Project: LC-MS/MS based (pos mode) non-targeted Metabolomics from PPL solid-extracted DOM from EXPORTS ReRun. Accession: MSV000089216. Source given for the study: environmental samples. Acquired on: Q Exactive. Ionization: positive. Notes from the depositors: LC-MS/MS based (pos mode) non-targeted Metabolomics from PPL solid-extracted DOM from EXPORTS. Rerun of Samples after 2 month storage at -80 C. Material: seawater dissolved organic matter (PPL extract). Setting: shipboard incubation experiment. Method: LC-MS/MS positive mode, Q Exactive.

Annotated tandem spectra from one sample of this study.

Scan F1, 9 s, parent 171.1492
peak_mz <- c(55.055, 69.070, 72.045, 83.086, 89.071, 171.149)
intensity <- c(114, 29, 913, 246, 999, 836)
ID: C9H19N2O+; most likely C9H18N2O as [M+H]+. No structure assigned. Confidence 0.90.
Peak assignments: 55.055: C4H7+; 72.045: C3H6NO+; 83.086: C6H11+; 89.071: C3H9N2O+; 171.149: precursor
Structure candidates for C9H18N2O [M+H]+, most likely first: 3-Cyclohexyl-1,1-dimethylurea, CN(C)C(=O)NC1CCCCC1, p=0.14; something else, p=0.86

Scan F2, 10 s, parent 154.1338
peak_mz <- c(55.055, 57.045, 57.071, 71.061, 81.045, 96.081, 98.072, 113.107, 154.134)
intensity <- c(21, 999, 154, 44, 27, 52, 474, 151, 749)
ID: C8H16N3+; most likely C8H15N3 as [M+H]+. No structure assigned. Confidence 0.91.
Peak assignments: 57.045: C2H5N2+; 57.071: C4H9+; 71.061: C3H7N2+; 96.081: C6H10N+; 98.072: C4H8N3+; 113.107: C6H13N2+; 154.134: precursor

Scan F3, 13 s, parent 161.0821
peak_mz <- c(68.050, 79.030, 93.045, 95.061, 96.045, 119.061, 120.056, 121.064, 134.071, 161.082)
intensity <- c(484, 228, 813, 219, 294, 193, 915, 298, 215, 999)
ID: Ion formula C8H9N4+; adduct and structure open. Confidence 1.00.
Peak assignments: 68.050: C4H6N+; 79.030: C4H3N2+; 93.045: C5H5N2+; 95.061: C5H7N2+; 119.061: C7H7N2+; 120.056: C6H6N3+; 121.064: C6H7N3+•; 134.071: C7H8N3+; 161.082: precursor

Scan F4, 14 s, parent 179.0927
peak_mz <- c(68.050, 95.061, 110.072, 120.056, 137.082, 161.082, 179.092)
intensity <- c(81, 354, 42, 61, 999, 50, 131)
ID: Ion formula C8H11N4O+; adduct and structure open. Confidence 1.00.
Peak assignments: 68.050: C4H6N+; 95.061: C5H7N2+; 110.072: C5H8N3+; 120.056: C6H6N3+; 137.082: C6H9N4+; 161.082: C8H9N4+; 179.092: precursor

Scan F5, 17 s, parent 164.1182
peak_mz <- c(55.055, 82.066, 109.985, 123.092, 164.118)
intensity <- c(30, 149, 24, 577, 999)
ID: Ion formula C9H14N3+; adduct and structure open. Confidence 1.00.
Peak assignments: 55.055: C4H7+; 82.066: C5H8N+; 123.092: C7H11N2+; 164.118: precursor

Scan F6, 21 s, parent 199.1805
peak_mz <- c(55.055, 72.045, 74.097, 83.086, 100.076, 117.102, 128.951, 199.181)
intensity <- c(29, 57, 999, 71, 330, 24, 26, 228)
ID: C11H23N2O+; most likely C11H22N2O as [M+H]+. No structure assigned. Likely class: Organic carbonic acids and derivatives. Confidence 0.96.
Peak assignments: 72.045: C3H6NO+; 74.097: C4H12N+; 83.086: C6H11+; 100.076: C5H10NO+; 199.181: precursor
Structure candidates for C11H22N2O [M+H]+, most likely first: 3-cyclohexyl-1,1-diethylurea, CCN(CC)C(=O)NC1CCCCC1, p=0.20; something else, p=0.80

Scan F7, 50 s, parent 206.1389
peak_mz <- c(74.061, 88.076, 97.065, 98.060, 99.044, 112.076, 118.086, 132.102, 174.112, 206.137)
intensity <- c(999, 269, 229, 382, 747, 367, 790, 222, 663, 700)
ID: Ion formula C9H20NO4+; adduct and structure open. Confidence 1.00.
Peak assignments: 74.061: C3H8NO+; 88.076: C4H10NO+; 97.065: C6H9O+; 98.060: C5H8NO+; 99.044: C5H7O2+; 112.076: C6H10NO+; 118.086: C5H12NO2+; 132.102: C6H14NO2+; 174.112: C8H16NO3+; 206.137: precursor

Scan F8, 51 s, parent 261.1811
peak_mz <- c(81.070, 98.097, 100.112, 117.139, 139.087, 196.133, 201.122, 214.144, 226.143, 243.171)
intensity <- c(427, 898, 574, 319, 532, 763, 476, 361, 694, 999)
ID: C12H25N2O4+; most likely C12H24N2O4 as [M+H]+. No structure assigned. Confidence 0.75.
Peak assignments: 81.070: C6H9+; 98.097: C6H12N+; 100.112: C6H14N+; 117.139: C6H17N2+; 139.087: C7H11N2O+; 196.133: C11H18NO2+; 214.144: C11H20NO3+; 243.171: C12H23N2O3+
Structure candidates for C12H24N2O4 [M+H]+, most likely first: 2-(6-aminohexylamino)hexanedioic acid, NCCCCCCNC(CCCC(=O)O)C(=O)O, p=0.41; something else, p=0.59
